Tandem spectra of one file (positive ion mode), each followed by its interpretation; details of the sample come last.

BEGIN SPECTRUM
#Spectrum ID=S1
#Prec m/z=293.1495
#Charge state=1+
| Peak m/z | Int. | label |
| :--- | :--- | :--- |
| 293.150 | 100 | C15H21N2O4+ (precursor) |
| 275.139 | 36 | C15H19N2O3+ loss of H2O |
| 247.108 | 7 | C13H15N2O3+ loss of C2H6O |
| 231.150 | 5 | C14H19N2O+ loss of CH2O3 |
| 257.128 | 5 |  |
| 275.104 | 4 |  |
| 276.125 | 4 |  |
| 247.146 | 4 |  |
| 124.076 | 3 | C7H10NO+ |
| 136.076 | 3 | C8H10NO+ |
| 263.139 | 3 | C14H19N2O3+ loss of CH2O |
| 230.118 | 3 | C14H16NO2+ loss of CH5NO2 |
| 150.091 | 3 | C9H12NO+ |
| 138.092 | 3 | C8H12NO+ |
| 204.138 | 2 | C13H18NO+ loss of C2H3NO3 |
| 248.126 | 2 |  |
| 233.129 | 2 | C13H17N2O2+ loss of C2H4O2 |
| 93.070 | 2 | C7H9+ |
| 109.065 | 2 | C7H9O+ |
| 122.060 | 2 | C7H8NO+ |
| 258.113 | 2 | C15H16NO3+ loss of H2O + NH3 |
| 188.107 | 2 | C12H14NO+ |
| 112.076 | 2 | C6H10NO+ |
| 233.092 | 2 | C12H13N2O3+ loss of C3H8O |
| 205.097 | 2 | C11H13N2O2+ loss of C4H8O2 |
| 123.080 | 2 | C8H11O+ |
| 119.086 | 2 | C9H11+ |
| 176.107 | 2 | C11H14NO+ |
END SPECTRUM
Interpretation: The ion is C15H21N2O4+. Retention time: 163 s.

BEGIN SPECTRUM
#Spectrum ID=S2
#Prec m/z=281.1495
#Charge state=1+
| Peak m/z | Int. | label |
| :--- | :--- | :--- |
| 281.150 | 100 | C14H21N2O4+ (precursor) |
| 147.092 | 27 | C9H11N2+ |
| 263.139 | 13 | C14H19N2O3+ loss of H2O |
| 264.124 | 5 | C14H18NO4+ loss of NH3 |
| 245.131 | 3 |  |
| 124.076 | 2 | C7H10NO+ |
| 218.117 | 2 | C13H16NO2+ loss of CH5NO2 |
| 235.145 | 2 | C13H19N2O2+ loss of CH2O2 |
| 176.107 | 2 | C11H14NO+ |
| 246.113 | 2 | C14H16NO3+ loss of H2O + NH3 |
| 165.102 | 2 | C9H13N2O+ |
| 236.126 | 1 |  |
| 161.096 | 1 | C11H13O+ |
| 192.102 | 1 | C11H14NO2+ loss of C3H7NO2 |
| 109.065 | 1 | C7H9O+ |
| 190.086 | 1 | C11H12NO2+ loss of C3H9NO2 |
| 222.113 | 1 | C12H16NO3+ loss of C2H5NO |
| 105.070 | 1 | C8H9+ |
| 162.091 | 1 |  |
| 221.129 | 1 |  |
| 99.045 | 1 |  |
| 204.102 | 1 |  |
| 263.104 | 1 |  |
| 135.081 | 1 |  |
| 237.123 | 1 |  |
| 219.150 | 1 |  |
| 263.182 | 1 |  |
| 147.117 | 1 |  |
END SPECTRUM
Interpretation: The ion is C14H21N2O4+. Retention time: 167 s.

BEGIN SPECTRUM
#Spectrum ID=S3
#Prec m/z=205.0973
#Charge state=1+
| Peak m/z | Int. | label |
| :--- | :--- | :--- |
| 188.071 | 100 | C11H10NO2+ loss of NH3 |
| 146.060 | 83 | C9H8NO+ loss of C2H5NO |
| 144.081 | 14 | C10H10N+ loss of CH3NO2 |
| 205.098 | 13 | C11H13N2O2+ (precursor) |
| 118.065 | 12 | C8H8N+ loss of C3H5NO2 |
| 159.092 | 8 | C10H11N2+ loss of CH2O2 |
| 132.081 | 6 | C9H10N+ loss of C2H3NO2 |
| 170.060 | 5 | C11H8NO+ loss of H2O + NH3 |
| 160.076 | 2 | C10H10NO+ loss of CH3NO |
END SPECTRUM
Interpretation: Neutral formula C11H12N2O2 ([M+H]+); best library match Tryptophan, SMILES NC(Cc1c[nH]c2ccccc12)C(=O)O. The spectrum does not separate it from O=C(O)CNCc1c[nH]c2ccccc12. Retention time: 155 s.

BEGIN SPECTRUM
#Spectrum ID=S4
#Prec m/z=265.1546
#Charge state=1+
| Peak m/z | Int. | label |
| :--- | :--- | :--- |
| 265.155 | 100 | C14H21N2O3+ (precursor) |
| 221.128 | 17 | C12H17N2O2+ loss of C2H4O |
| 247.144 | 15 | C14H19N2O2+ loss of H2O |
| 247.108 | 4 |  |
| 248.128 | 4 | C14H18NO3+ loss of NH3 |
| 229.133 | 2 | C14H17N2O+ loss of 2 H2O |
| 206.118 | 2 | C12H16NO2+ loss of C2H5NO |
| 136.076 | 2 | C8H10NO+ |
| 248.090 | 2 |  |
| 205.134 | 2 | C12H17N2O+ loss of C2H4O2 |
| 219.115 | 2 |  |
| 230.117 | 1 | C14H16NO2+ loss of H2O + NH3 |
| 229.100 | 1 |  |
| 176.107 | 1 | C11H14NO+ loss of C3H7NO2 |
| 179.081 | 1 | C9H11N2O2+ loss of C5H10O |
| 203.119 | 1 |  |
| 219.152 | 1 |  |
| 202.123 | 1 | C13H16NO+ loss of CH5NO2 |
| 135.117 | 1 | C10H15+ |
| 133.102 | 1 |  |
| 178.086 | 1 | C10H12NO2+ loss of C4H9NO |
| 192.102 | 1 | C11H14NO2+ loss of C3H7NO |
| 202.085 | 1 |  |
| 205.098 | 1 | C11H13N2O2+ loss of C3H8O |
| 124.076 | 1 | C7H10NO+ |
| 189.104 | 1 |  |
| 86.097 | 1 | C5H12N+ |
| 174.091 | 1 | C11H12NO+ loss of C3H9NO2 |
END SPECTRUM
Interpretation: The ion is C14H21N2O3+. Retention time: 166 s.

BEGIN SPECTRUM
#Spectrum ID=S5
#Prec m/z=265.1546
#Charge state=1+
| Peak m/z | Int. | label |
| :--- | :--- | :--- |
| 265.156 | 100 | C14H21N2O3+ (precursor) |
| 247.145 | 20 | C14H19N2O2+ loss of H2O |
| 221.129 | 11 | C12H17N2O2+ loss of C2H4O |
| 247.108 | 8 |  |
| 248.090 | 3 |  |
| 219.113 | 3 | C12H15N2O2+ loss of C2H6O |
| 248.129 | 3 | C14H18NO3+ loss of NH3 |
| 229.136 | 2 |  |
| 203.118 | 2 | C12H15N2O+ loss of C2H6O2 |
| 220.098 | 2 | C12H14NO3+ loss of C2H7N |
| 229.100 | 2 |  |
| 220.135 | 1 |  |
| 178.087 | 1 | C10H12NO2+ loss of C4H9NO |
| 176.106 | 1 | C11H14NO+ loss of C3H7NO2 |
| 107.086 | 1 | C8H11+ |
| 202.123 | 1 | C13H16NO+ loss of CH5NO2 |
| 130.065 | 1 | C9H8N+ |
| 176.070 | 1 | C10H10NO2+ loss of C4H11NO |
| 136.076 | 1 | C8H10NO+ |
| 219.150 | 1 | C13H19N2O+ loss of CH2O2 |
| 124.076 | 1 | C7H10NO+ |
| 148.076 | 1 | C9H10NO+ |
| 233.129 | 1 | C13H17N2O2+ loss of CH4O |
| 192.103 | 1 | C11H14NO2+ loss of C3H7NO |
| 188.107 | 1 | C12H14NO+ loss of C2H7NO2 |
| 205.098 | 1 | C11H13N2O2+ loss of C3H8O |
| 138.055 | 1 | C7H8NO2+ |
| 204.102 | 1 | C12H14NO2+ loss of C2H7NO |
END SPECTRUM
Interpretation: The ion is C14H21N2O3+. Retention time: 160 s.

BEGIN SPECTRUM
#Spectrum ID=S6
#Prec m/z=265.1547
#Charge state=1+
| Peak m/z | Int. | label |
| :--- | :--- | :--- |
| 265.156 | 100 | C14H21N2O3+ (precursor) |
| 247.145 | 20 | C14H19N2O2+ loss of H2O |
| 221.129 | 11 | C12H17N2O2+ loss of C2H4O |
| 247.108 | 8 |  |
| 248.128 | 4 | C14H18NO3+ loss of NH3 |
| 219.115 | 3 |  |
| 248.091 | 2 |  |
| 220.096 | 2 |  |
| 136.076 | 2 | C8H10NO+ |
| 206.119 | 2 | C12H16NO2+ loss of C2H5NO |
| 176.107 | 2 | C11H14NO+ loss of C3H7NO2 |
| 219.151 | 2 |  |
| 229.134 | 2 | C14H17N2O+ loss of 2 H2O |
| 204.104 | 1 |  |
| 202.123 | 1 | C13H16NO+ loss of CH5NO2 |
| 110.060 | 1 | C6H8NO+ |
| 230.117 | 1 | C14H16NO2+ loss of H2O + NH3 |
| 174.091 | 1 | C11H12NO+ loss of C3H9NO2 |
| 159.081 | 1 | C11H11O+ |
| 205.134 | 1 | C12H17N2O+ loss of C2H4O2 |
| 237.125 | 1 |  |
| 229.098 | 1 |  |
| 160.076 | 1 | C10H10NO+ |
| 138.055 | 1 | C7H8NO2+ |
| 202.087 | 1 | C12H12NO2+ loss of C2H9NO |
| 124.076 | 1 | C7H10NO+ |
| 212.095 | 1 |  |
| 204.139 | 1 | C13H18NO+ loss of CH3NO2 |
END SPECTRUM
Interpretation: The ion is C14H21N2O3+. Retention time: 148 s.

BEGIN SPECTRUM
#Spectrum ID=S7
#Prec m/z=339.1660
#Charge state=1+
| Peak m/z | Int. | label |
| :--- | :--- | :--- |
| 339.166 | 100 | C15H23N4O5+ (precursor) |
| 226.082 | 55 | C9H12N3O4+ |
| 277.166 | 13 | C14H21N4O2+ loss of CH2O3 |
| 267.182 | 10 | C13H23N4O2+ loss of C2O3 |
| 209.056 | 9 | C9H9N2O4+ |
| 321.155 | 9 |  |
| 153.066 | 5 | C7H9N2O2+ |
| 137.071 | 4 | C7H9N2O+ |
| 249.171 | 4 | C13H21N4O+ loss of C2H2O4 |
| 293.162 | 4 | C14H21N4O3+ loss of CH2O2 |
| 154.098 | 4 | C7H12N3O+ |
| 322.134 | 4 |  |
| 197.055 | 3 | C8H9N2O4+ |
| 250.155 | 3 | C13H20N3O2+ loss of C2H3NO3 |
| 205.098 | 2 | C11H13N2O2+ |
| 295.178 | 2 |  |
| 236.066 | 2 |  |
| 303.132 | 2 |  |
| 182.092 | 2 |  |
| 164.082 | 2 |  |
| 170.092 | 2 |  |
| 152.070 | 1 |  |
| 304.123 | 1 |  |
| 95.060 | 1 |  |
| 135.055 | 1 |  |
| 294.139 | 1 |  |
| 84.081 | 1 |  |
END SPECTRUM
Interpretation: Best ion formula, uncertain: C15H23N4O5+. Retention time: 150 s.

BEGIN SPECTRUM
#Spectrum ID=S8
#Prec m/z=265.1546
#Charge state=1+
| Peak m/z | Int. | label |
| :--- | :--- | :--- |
| 265.155 | 100 | C14H21N2O3+ (precursor) |
| 221.129 | 19 | C12H17N2O2+ loss of C2H4O |
| 247.144 | 14 | C14H19N2O2+ loss of H2O |
| 247.108 | 4 |  |
| 248.128 | 3 | C14H18NO3+ loss of NH3 |
| 248.091 | 2 |  |
| 219.114 | 2 |  |
| 219.150 | 2 | C13H19N2O+ loss of CH2O2 |
| 177.090 | 1 |  |
| 136.076 | 1 | C8H10NO+ |
| 220.097 | 1 | C12H14NO3+ loss of C2H7N |
| 229.135 | 1 |  |
| 206.118 | 1 | C12H16NO2+ loss of C2H5NO |
| 202.123 | 1 | C13H16NO+ loss of CH5NO2 |
| 180.089 | 1 |  |
| 205.136 | 1 |  |
| 176.107 | 1 | C11H14NO+ loss of C3H7NO2 |
| 230.117 | 1 | C14H16NO2+ loss of H2O + NH3 |
| 179.082 | 1 | C9H11N2O2+ loss of C5H10O |
| 138.055 | 1 | C7H8NO2+ |
| 152.071 | 1 | C8H10NO2+ |
| 159.080 | 1 | C11H11O+ |
| 204.102 | 1 | C12H14NO2+ loss of C2H7NO |
| 107.086 | 1 | C8H11+ |
| 178.087 | 1 | C10H12NO2+ loss of C4H9NO |
| 174.091 | 1 |  |
| 151.087 | 1 |  |
| 86.097 | 1 |  |
END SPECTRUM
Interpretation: The ion is C14H21N2O3+. Retention time: 154 s.

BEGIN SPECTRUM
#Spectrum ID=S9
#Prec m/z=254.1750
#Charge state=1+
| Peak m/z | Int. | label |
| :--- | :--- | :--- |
| 254.174 | 100 | C14H24NO3+ (precursor) |
| 124.112 | 11 | C8H14N+ |
| 236.165 | 11 | C14H22NO2+ loss of H2O |
| 208.133 | 3 | C12H18NO2+ loss of C2H6O |
| 209.127 | 3 |  |
| 164.143 | 2 | C11H18N+ loss of C3H6O3 |
| 208.169 | 2 | C13H22NO+ loss of CH2O2 |
| 236.126 | 2 |  |
| 82.066 | 2 | C5H8N+ |
| 237.123 | 2 |  |
| 180.139 | 2 | C11H18NO+ loss of C3H6O2 |
| 194.118 | 1 | C11H16NO2+ loss of C3H8O |
| 87.045 | 1 | C4H7O2+ |
| 127.087 | 1 |  |
| 179.167 | 1 |  |
| 236.200 | 1 |  |
| 81.070 | 1 | C6H9+ |
| 152.107 | 1 | C9H14NO+ |
| 194.154 | 1 | C12H20NO+ loss of C2H4O2 |
| 98.060 | 1 | C5H8NO+ |
| 140.107 | 1 | C8H14NO+ |
| 138.091 | 1 | C8H12NO+ |
| 190.159 | 1 | C13H20N+ loss of CH2O2 + H2O |
| 192.102 | 1 | C11H14NO2+ loss of C3H10O |
| 218.118 | 1 |  |
| 100.076 | 1 | C5H10NO+ |
| 133.086 | 1 |  |
| 89.060 | 1 |  |
END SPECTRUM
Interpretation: Ion C14H24NO3+, likely [M+H]+ of C14H23NO3; structure open. Retention time: 149 s.

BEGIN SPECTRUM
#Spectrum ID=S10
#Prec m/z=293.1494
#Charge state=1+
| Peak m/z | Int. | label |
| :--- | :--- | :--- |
| 293.151 | 100 | C15H21N2O4+ (precursor) |
| 275.139 | 31 | C15H19N2O3+ loss of H2O |
| 257.129 | 9 | C15H17N2O2+ loss of 2 H2O |
| 247.144 | 9 | C14H19N2O2+ loss of CH2O2 |
| 124.076 | 6 | C7H10NO+ |
| 231.149 | 6 | C14H19N2O+ loss of CH2O3 |
| 154.086 | 5 | C8H12NO2+ |
| 276.125 | 4 |  |
| 150.055 | 4 | C8H8NO2+ |
| 275.104 | 4 |  |
| 122.060 | 3 | C7H8NO+ |
| 229.135 | 3 |  |
| 248.128 | 3 | C14H18NO3+ loss of CH3NO |
| 275.175 | 3 |  |
| 230.117 | 3 | C14H16NO2+ loss of CH5NO2 |
| 136.076 | 3 | C8H10NO+ |
| 231.114 | 3 | C13H15N2O2+ loss of C2H6O2 |
| 233.131 | 3 |  |
| 123.080 | 2 | C8H11O+ |
| 138.092 | 2 | C8H12NO+ |
| 205.098 | 2 | C11H13N2O2+ loss of C4H8O2 |
| 258.113 | 2 | C15H16NO3+ loss of H2O + NH3 |
| 95.050 | 2 | C6H7O+ |
| 126.092 | 2 | C7H12NO+ |
| 232.133 | 2 | C14H18NO2+ loss of CH3NO2 |
| 234.135 | 2 |  |
| 152.070 | 2 | C8H10NO2+ |
| 108.081 | 2 | C7H10N+ |
END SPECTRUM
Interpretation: The ion is C15H21N2O4+. Retention time: 151 s.

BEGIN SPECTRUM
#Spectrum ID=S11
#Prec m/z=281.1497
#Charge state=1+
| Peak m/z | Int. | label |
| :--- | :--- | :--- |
| 281.150 | 100 | C14H21N2O4+ (precursor) |
| 263.139 | 27 | C14H19N2O3+ loss of H2O |
| 124.076 | 10 | C7H10NO+ |
| 245.130 | 7 |  |
| 235.145 | 7 | C13H19N2O2+ loss of CH2O2 |
| 264.124 | 5 | C14H18NO4+ loss of NH3 |
| 193.134 | 5 | C11H17N2O+ loss of C3H4O3 |
| 219.149 | 5 | C13H19N2O+ loss of CH2O3 |
| 123.080 | 5 |  |
| 176.107 | 3 | C11H14NO+ |
| 120.081 | 3 | C8H10N+ |
| 195.113 | 3 | C10H15N2O2+ loss of C4H6O2 |
| 237.124 | 3 | C12H17N2O3+ loss of C2H4O |
| 263.104 | 3 |  |
| 218.117 | 3 | C13H16NO2+ loss of CH5NO2 |
| 207.114 | 3 |  |
| 236.127 | 3 |  |
| 246.112 | 3 |  |
| 122.072 | 2 |  |
| 147.092 | 2 | C9H11N2+ |
| 152.070 | 2 | C8H10NO2+ |
| 96.081 | 2 | C6H10N+ |
| 179.118 | 2 | C10H15N2O+ |
| 165.102 | 2 | C9H13N2O+ |
| 178.110 | 2 |  |
| 166.087 | 2 | C9H12NO2+ |
| 110.060 | 2 | C6H8NO+ |
| 162.091 | 2 | C10H12NO+ |
END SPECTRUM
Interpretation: The ion is C14H21N2O4+. Retention time: 160 s.

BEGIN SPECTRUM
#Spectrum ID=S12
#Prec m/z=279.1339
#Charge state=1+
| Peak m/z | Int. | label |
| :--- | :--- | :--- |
| 279.135 | 100 | C14H19N2O4+ (precursor) |
| 163.087 | 25 | C9H11N2O+ |
| 261.123 | 22 | C14H17N2O3+ loss of H2O |
| 233.129 | 11 | C13H17N2O2+ loss of CH2O2 |
| 261.160 | 9 |  |
| 231.149 | 9 |  |
| 149.023 | 8 | C8H5O3+ |
| 262.106 | 6 |  |
| 216.102 | 5 | C13H14NO2+ loss of CH5NO2 |
| 234.112 | 4 | C13H16NO3+ loss of CH3NO |
| 217.134 | 4 | C13H17N2O+ loss of CH2O3 |
| 235.143 | 4 |  |
| 219.115 | 4 |  |
| 124.076 | 3 | C7H10NO+ |
| 243.115 | 3 |  |
| 217.099 | 3 |  |
| 247.108 | 3 | C13H15N2O3+ loss of CH4O |
| 244.096 | 3 |  |
| 190.123 | 3 | C12H16NO+ loss of C2H3NO3 |
| 188.107 | 3 | C12H14NO+ loss of C2H5NO3 |
| 136.076 | 3 | C8H10NO+ |
| 110.061 | 2 | C6H8NO+ |
| 220.097 | 2 | C12H14NO3+ loss of C2H5NO |
| 218.118 | 2 | C13H16NO2+ loss of CH3NO2 |
| 162.092 | 2 | C10H12NO+ |
| 121.101 | 2 |  |
| 173.096 | 2 | C12H13O+ |
| 95.050 | 2 | C6H7O+ |
END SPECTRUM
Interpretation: The ion is C14H19N2O4+. Retention time: 152 s.

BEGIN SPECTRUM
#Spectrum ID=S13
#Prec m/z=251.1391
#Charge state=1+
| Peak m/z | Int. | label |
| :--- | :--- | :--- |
| 251.140 | 100 | C13H19N2O3+ (precursor) |
| 233.129 | 32 | C13H17N2O2+ loss of H2O |
| 140.071 | 18 | C7H10NO2+ |
| 176.107 | 13 | C11H14NO+ loss of C2H5NO2 |
| 215.118 | 9 | C13H15N2O+ loss of 2 H2O |
| 234.113 | 8 | C13H16NO3+ loss of NH3 |
| 205.135 | 6 |  |
| 122.060 | 6 | C7H8NO+ |
| 206.118 | 4 | C12H16NO2+ loss of CH3NO |
| 192.102 | 3 | C11H14NO2+ loss of C2H5NO |
| 188.107 | 3 | C12H14NO+ loss of CH5NO2 |
| 192.149 | 3 |  |
| 233.092 | 3 |  |
| 138.055 | 2 | C7H8NO2+ |
| 139.086 | 2 | C7H11N2O+ |
| 190.123 | 2 | C12H16NO+ loss of CH3NO2 |
| 124.076 | 2 | C7H10NO+ |
| 207.113 | 2 | C11H15N2O2+ loss of C2H4O |
| 110.060 | 2 | C6H8NO+ |
| 94.066 | 2 | C6H8N+ |
| 154.086 | 1 | C8H12NO2+ loss of C5H7NO |
| 165.102 | 1 | C9H13N2O+ loss of C4H6O2 |
| 223.146 | 1 |  |
| 216.102 | 1 | C13H14NO2+ loss of H2O + NH3 |
| 178.087 | 1 | C10H12NO2+ loss of C3H7NO |
| 138.091 | 1 | C8H12NO+ |
| 91.055 | 1 | C7H7+ |
| 145.101 | 1 | C11H13+ |
END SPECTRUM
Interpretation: The ion is C13H19N2O3+. Retention time: 160 s.

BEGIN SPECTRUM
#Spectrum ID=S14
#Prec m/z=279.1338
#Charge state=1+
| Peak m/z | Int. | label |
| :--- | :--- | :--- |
| 279.135 | 100 | C14H19N2O4+ (precursor) |
| 163.087 | 31 | C9H11N2O+ |
| 261.124 | 29 | C14H17N2O3+ loss of H2O |
| 233.130 | 12 | C13H17N2O2+ loss of CH2O2 |
| 261.160 | 11 |  |
| 262.106 | 7 |  |
| 217.098 | 6 | C12H13N2O2+ loss of C2H6O2 |
| 243.114 | 6 | C14H15N2O2+ loss of 2 H2O |
| 149.023 | 6 | C8H5O3+ |
| 234.111 | 6 |  |
| 216.102 | 5 | C13H14NO2+ loss of CH5NO2 |
| 124.076 | 5 | C7H10NO+ |
| 244.097 | 4 | C14H14NO3+ loss of H2O + NH3 |
| 218.117 | 4 | C13H16NO2+ loss of CH3NO2 |
| 217.134 | 3 | C13H17N2O+ loss of CH2O3 |
| 235.143 | 3 |  |
| 219.115 | 3 |  |
| 190.122 | 3 | C12H16NO+ loss of C2H3NO3 |
| 219.150 | 3 |  |
| 188.107 | 2 | C12H14NO+ loss of C2H5NO3 |
| 147.117 | 2 | C11H15+ |
| 176.107 | 2 | C11H14NO+ |
| 145.101 | 2 | C11H13+ |
| 110.061 | 2 | C6H8NO+ |
| 205.097 | 2 | C11H13N2O2+ loss of C3H6O2 |
| 173.097 | 2 | C12H13O+ |
| 174.092 | 2 | C11H12NO+ |
| 262.145 | 2 |  |
END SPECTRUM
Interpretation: The ion is C14H19N2O4+. Retention time: 159 s.

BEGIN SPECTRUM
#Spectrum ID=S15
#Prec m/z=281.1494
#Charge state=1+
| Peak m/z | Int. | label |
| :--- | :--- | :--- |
| 281.150 | 100 | C14H21N2O4+ (precursor) |
| 263.139 | 30 | C14H19N2O3+ loss of H2O |
| 245.129 | 23 | C14H17N2O2+ loss of 2 H2O |
| 124.076 | 6 | C7H10NO+ |
| 264.124 | 6 | C14H18NO4+ loss of NH3 |
| 219.149 | 4 | C13H19N2O+ loss of CH2O3 |
| 193.097 | 3 | C10H13N2O2+ loss of C4H8O2 |
| 140.070 | 3 | C7H10NO2+ |
| 217.136 | 3 |  |
| 123.080 | 3 | C8H11O+ |
| 220.133 | 3 | C13H18NO2+ loss of CH3NO2 |
| 126.092 | 3 | C7H12NO+ |
| 263.103 | 3 |  |
| 235.145 | 3 | C13H19N2O2+ loss of CH2O2 |
| 246.113 | 2 | C14H16NO3+ loss of H2O + NH3 |
| 218.118 | 2 | C13H16NO2+ loss of CH5NO2 |
| 176.107 | 2 | C11H14NO+ |
| 195.113 | 2 | C10H15N2O2+ loss of C4H6O2 |
| 237.122 | 2 |  |
| 236.128 | 2 | C13H18NO3+ loss of CH3NO |
| 110.061 | 2 | C6H8NO+ |
| 165.077 | 2 |  |
| 178.086 | 2 | C10H12NO2+ |
| 227.119 | 2 |  |
| 179.119 | 2 | C10H15N2O+ |
| 158.081 | 2 | C7H12NO3+ |
| 122.060 | 2 | C7H8NO+ |
| 221.092 | 2 | C11H13N2O3+ loss of C3H8O |
END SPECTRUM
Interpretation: The ion is C14H21N2O4+. Retention time: 148 s.

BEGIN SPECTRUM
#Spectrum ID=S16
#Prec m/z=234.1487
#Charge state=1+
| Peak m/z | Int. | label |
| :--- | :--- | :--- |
| 234.148 | 100 | C14H20NO2+ (precursor) |
| 110.060 | 3 | C6H8NO+ |
| 128.071 | 3 | C6H10NO2+ |
| 216.138 | 3 |  |
| 202.107 | 2 |  |
| 216.099 | 2 |  |
| 152.070 | 2 | C8H10NO2+ loss of C6H10 |
| 114.055 | 1 | C5H8NO2+ |
| 188.143 | 1 | C13H18N+ loss of CH2O2 |
| 188.106 | 1 | C12H14NO+ loss of C2H6O |
| 170.117 | 1 | C9H16NO2+ loss of C5H4 |
| 83.050 | 1 | C5H7O+ |
| 146.096 | 1 | C10H12N+ loss of C4H8O2 |
| 111.044 | 1 | C6H7O2+ |
| 86.060 | 1 | C4H8NO+ |
| 174.091 | 1 | C11H12NO+ loss of C3H8O |
| 126.091 | 1 | C7H12NO+ |
| 116.071 | 1 | C5H10NO2+ |
| 210.950 | 1 |  |
| 170.081 | 1 |  |
| 176.107 | 1 | C11H14NO+ loss of C3H6O |
| 189.102 | 1 |  |
| 161.120 | 1 | C11H15N+• |
| 217.099 | 1 |  |
| 146.060 | 1 | C9H8NO+ loss of C5H12O |
| 174.127 | 1 | C12H16N+ loss of C2H4O2 |
| 206.117 | 1 | C12H16NO2+ loss of C2H4 |
| 143.070 | 1 |  |
END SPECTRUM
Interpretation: The ion is C14H20NO2+. Retention time: 152 s.

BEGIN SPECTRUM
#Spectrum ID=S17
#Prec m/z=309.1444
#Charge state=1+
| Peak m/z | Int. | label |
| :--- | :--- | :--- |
| 309.144 | 100 | C15H21N2O5+ (precursor) |
| 291.134 | 41 | C15H19N2O4+ loss of H2O |
| 292.117 | 21 |  |
| 273.124 | 15 | C15H17N2O3+ loss of 2 H2O |
| 263.139 | 12 | C14H19N2O3+ loss of CH2O2 |
| 246.112 | 12 | C14H16NO3+ loss of CH5NO2 |
| 124.076 | 10 | C7H10NO+ |
| 264.121 | 8 |  |
| 274.107 | 8 |  |
| 203.106 | 8 |  |
| 247.144 | 7 | C14H19N2O2+ loss of CH2O3 |
| 291.172 | 7 |  |
| 245.131 | 6 |  |
| 148.076 | 5 | C9H10NO+ |
| 220.133 | 5 | C13H18NO2+ loss of C2H3NO3 |
| 190.086 | 5 | C11H12NO2+ |
| 202.122 | 5 |  |
| 248.128 | 5 | C14H18NO3+ loss of CH3NO2 |
| 265.153 | 5 |  |
| 218.118 | 4 | C13H16NO2+ loss of C2H5NO3 |
| 175.112 | 4 | C12H15O+ |
| 136.076 | 4 | C8H10NO+ |
| 152.071 | 4 | C8H10NO2+ |
| 230.118 | 4 | C14H16NO2+ loss of CH5NO3 |
| 228.102 | 3 | C14H14NO2+ loss of CH7NO3 |
| 138.092 | 3 | C8H12NO+ |
| 204.103 | 3 | C12H14NO2+ |
| 159.117 | 3 | C12H15+ |
END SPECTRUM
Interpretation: The ion is C15H21N2O5+. Retention time: 164 s.

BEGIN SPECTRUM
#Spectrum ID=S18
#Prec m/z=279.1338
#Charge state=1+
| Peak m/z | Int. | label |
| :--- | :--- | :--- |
| 279.135 | 100 | C14H19N2O4+ (precursor) |
| 261.124 | 18 | C14H17N2O3+ loss of H2O |
| 124.076 | 7 | C7H10NO+ |
| 262.106 | 6 |  |
| 233.130 | 5 |  |
| 149.024 | 5 | C8H5O3+ |
| 216.103 | 4 | C13H14NO2+ loss of CH5NO2 |
| 261.163 | 4 |  |
| 243.114 | 4 | C14H15N2O2+ loss of 2 H2O |
| 234.113 | 4 | C13H16NO3+ loss of CH3NO |
| 219.114 | 3 |  |
| 190.122 | 3 | C12H16NO+ loss of C2H3NO3 |
| 217.134 | 3 | C13H17N2O+ loss of CH2O3 |
| 97.077 | 3 | C5H9N2+ |
| 244.098 | 3 | C14H14NO3+ loss of H2O + NH3 |
| 162.128 | 3 | C11H16N+ |
| 122.060 | 2 | C7H8NO+ |
| 251.139 | 2 | C13H19N2O3+ loss of CO |
| 218.118 | 2 | C13H16NO2+ loss of CH3NO2 |
| 188.107 | 2 | C12H14NO+ loss of C2H5NO3 |
| 217.097 | 2 | C12H13N2O2+ loss of C2H6O2 |
| 110.061 | 2 | C6H8NO+ |
| 233.092 | 2 | C12H13N2O3+ loss of C2H6O |
| 145.101 | 2 | C11H13+ |
| 235.145 | 2 | C13H19N2O2+ loss of CO2 |
| 192.103 | 2 | C11H14NO2+ loss of C3H5NO2 |
| 201.103 | 2 | C12H13N2O+ loss of C2H6O3 |
| 163.087 | 2 | C9H11N2O+ |
END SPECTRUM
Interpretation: The ion is C14H19N2O4+. Retention time: 144 s.

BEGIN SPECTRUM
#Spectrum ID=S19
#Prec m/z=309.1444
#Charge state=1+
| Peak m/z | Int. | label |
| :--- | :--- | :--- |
| 309.144 | 100 | C15H21N2O5+ (precursor) |
| 291.133 | 42 | C15H19N2O4+ loss of H2O |
| 292.115 | 15 |  |
| 273.124 | 14 | C15H17N2O3+ loss of 2 H2O |
| 263.139 | 13 | C14H19N2O3+ loss of CH2O2 |
| 124.076 | 12 | C7H10NO+ |
| 246.112 | 9 | C14H16NO3+ loss of CH5NO2 |
| 274.106 | 9 |  |
| 247.144 | 9 | C14H19N2O2+ loss of CH2O3 |
| 154.086 | 6 | C8H12NO2+ |
| 249.125 | 6 | C13H17N2O3+ loss of C2H4O2 |
| 138.091 | 6 | C8H12NO+ |
| 218.118 | 6 | C13H16NO2+ loss of C2H5NO3 |
| 138.055 | 5 | C7H8NO2+ |
| 126.091 | 5 | C7H12NO+ |
| 248.129 | 5 | C14H18NO3+ loss of CH3NO2 |
| 136.076 | 5 | C8H10NO+ |
| 229.135 | 5 |  |
| 245.132 | 5 |  |
| 264.120 | 5 |  |
| 204.102 | 5 | C12H14NO2+ |
| 291.171 | 5 |  |
| 292.156 | 4 |  |
| 202.123 | 4 | C13H16NO+ |
| 110.060 | 4 | C6H8NO+ |
| 177.103 | 4 | C10H13N2O+ |
| 152.071 | 4 | C8H10NO2+ |
| 220.133 | 4 | C13H18NO2+ loss of C2H3NO3 |
END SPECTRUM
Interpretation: The ion is C15H21N2O5+. Retention time: 157 s.

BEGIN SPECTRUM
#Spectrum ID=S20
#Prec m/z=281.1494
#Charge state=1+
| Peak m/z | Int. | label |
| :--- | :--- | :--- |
| 281.150 | 100 | C14H21N2O4+ (precursor) |
| 263.139 | 29 | C14H19N2O3+ loss of H2O |
| 245.129 | 14 | C14H17N2O2+ loss of 2 H2O |
| 124.076 | 10 | C7H10NO+ |
| 193.134 | 8 | C11H17N2O+ loss of C3H4O3 |
| 176.107 | 5 | C11H14NO+ |
| 194.118 | 4 | C11H16NO2+ loss of C3H5NO2 |
| 237.123 | 4 | C12H17N2O3+ loss of C2H4O |
| 219.149 | 4 | C13H19N2O+ loss of CH2O3 |
| 235.144 | 4 | C13H19N2O2+ loss of CH2O2 |
| 207.113 | 4 | C11H15N2O2+ loss of C3H6O2 |
| 136.062 | 3 |  |
| 179.118 | 3 | C10H15N2O+ |
| 218.117 | 3 | C13H16NO2+ loss of CH5NO2 |
| 264.125 | 2 |  |
| 217.136 | 2 |  |
| 162.041 | 2 |  |
| 140.071 | 2 | C7H10NO2+ |
| 263.104 | 2 |  |
| 246.112 | 2 |  |
| 190.086 | 2 |  |
| 123.080 | 2 | C8H11O+ |
| 165.077 | 2 |  |
| 220.133 | 2 | C13H18NO2+ loss of CH3NO2 |
| 224.128 | 2 | C12H18NO3+ loss of C2H3NO |
| 192.102 | 1 | C11H14NO2+ loss of C3H7NO2 |
| 109.065 | 1 | C7H9O+ |
| 178.110 | 1 |  |
END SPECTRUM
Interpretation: The ion is C14H21N2O4+. Retention time: 142 s.

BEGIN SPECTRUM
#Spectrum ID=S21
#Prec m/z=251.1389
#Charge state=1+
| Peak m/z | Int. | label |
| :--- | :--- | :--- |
| 251.140 | 100 | C13H19N2O3+ (precursor) |
| 233.129 | 40 | C13H17N2O2+ loss of H2O |
| 176.107 | 35 | C11H14NO+ loss of C2H5NO2 |
| 234.112 | 34 | C13H16NO3+ loss of NH3 |
| 140.071 | 23 | C7H10NO2+ |
| 206.118 | 22 | C12H16NO2+ loss of CH3NO |
| 205.135 | 10 | C12H17N2O+ loss of CH2O2 |
| 178.123 | 8 | C11H16NO+ loss of C2H3NO2 |
| 122.060 | 7 | C7H8NO+ |
| 208.133 | 6 | C12H18NO2+ loss of HNCO |
| 233.096 | 5 |  |
| 192.150 | 5 |  |
| 216.102 | 3 | C13H14NO2+ loss of H2O + NH3 |
| 189.090 | 3 |  |
| 215.119 | 3 |  |
| 150.091 | 3 | C9H12NO+ |
| 138.091 | 3 | C8H12NO+ |
| 91.055 | 3 | C7H7+ |
| 188.107 | 3 | C12H14NO+ loss of CH5NO2 |
| 192.102 | 3 | C11H14NO2+ loss of C2H5NO |
| 139.086 | 2 | C7H11N2O+ |
| 164.107 | 2 | C10H14NO+ loss of C3H5NO2 |
| 190.123 | 2 | C12H16NO+ loss of CH3NO2 |
| 191.121 | 2 |  |
| 124.076 | 2 | C7H10NO+ |
| 110.061 | 2 | C6H8NO+ |
| 94.065 | 2 | C6H8N+ |
| 206.082 | 2 | C11H12NO3+ loss of C2H7N |
END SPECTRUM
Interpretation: The ion is C13H19N2O3+. Retention time: 166 s.

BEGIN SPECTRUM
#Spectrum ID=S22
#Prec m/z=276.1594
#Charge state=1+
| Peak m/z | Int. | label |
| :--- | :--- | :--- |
| 276.161 | 100 | C16H22NO3+ (precursor) |
| 108.081 | 7 | C7H10N+ |
| 258.149 | 4 | C16H20NO2+ loss of H2O |
| 113.060 | 2 | C6H9O2+ |
| 120.081 | 2 | C8H10N+ |
| 259.109 | 2 |  |
| 230.153 | 1 |  |
| 231.113 | 1 |  |
| 223.134 | 1 | C13H19O3+ loss of C3H3N |
| 216.138 | 1 | C14H18NO+ loss of C2H4O2 |
| 214.160 | 1 | C15H20N+ loss of CH2O3 |
| 85.065 | 1 | C5H9O+ |
| 202.123 | 1 | C13H16NO+ loss of C3H6O2 |
| 212.144 | 1 | C15H18N+ loss of CH2O2 + H2O |
| 258.127 | 1 |  |
| 232.170 | 1 | C15H22NO+ loss of CO2 |
| 181.086 | 1 | C10H13O3+ loss of C6H9N |
| 240.139 | 1 | C16H18NO+ loss of 2 H2O |
| 241.107 | 1 |  |
| 125.060 | 1 | C7H9O2+ |
| 97.065 | 1 | C6H9O+ |
| 95.050 | 1 | C6H7O+ |
| 188.108 | 1 | C12H14NO+ loss of C4H8O2 |
| 205.123 | 1 | C13H17O2+ loss of C3H5NO |
| 230.118 | 1 | C14H16NO2+ loss of C2H6O |
| 124.076 | 1 | C7H10NO+ |
| 146.061 | 1 | C9H8NO+ |
| 232.134 | 1 | C14H18NO2+ loss of C2H4O |
END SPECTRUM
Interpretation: The ion is C16H22NO3+. Retention time: 162 s.
Candidates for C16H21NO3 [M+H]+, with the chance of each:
- Annotine, CC12CC34C5CCCN3CC=CC4(O)C1CC5OC2=O: 0.09
- O=C1CC2=C(CCCN3CCC4=CCC(O)CC423)CO1: 0.04
- none of these: 0.87

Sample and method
Source given for the study: environmental samples
Instrument: Q Exactive
Run details: dose: 100 ng; time: 20 h; material: seawater extracted on PPL resin; storage ph: 7; treatment: xenobiotic mix spike; setting: coastal seawater pier
Study: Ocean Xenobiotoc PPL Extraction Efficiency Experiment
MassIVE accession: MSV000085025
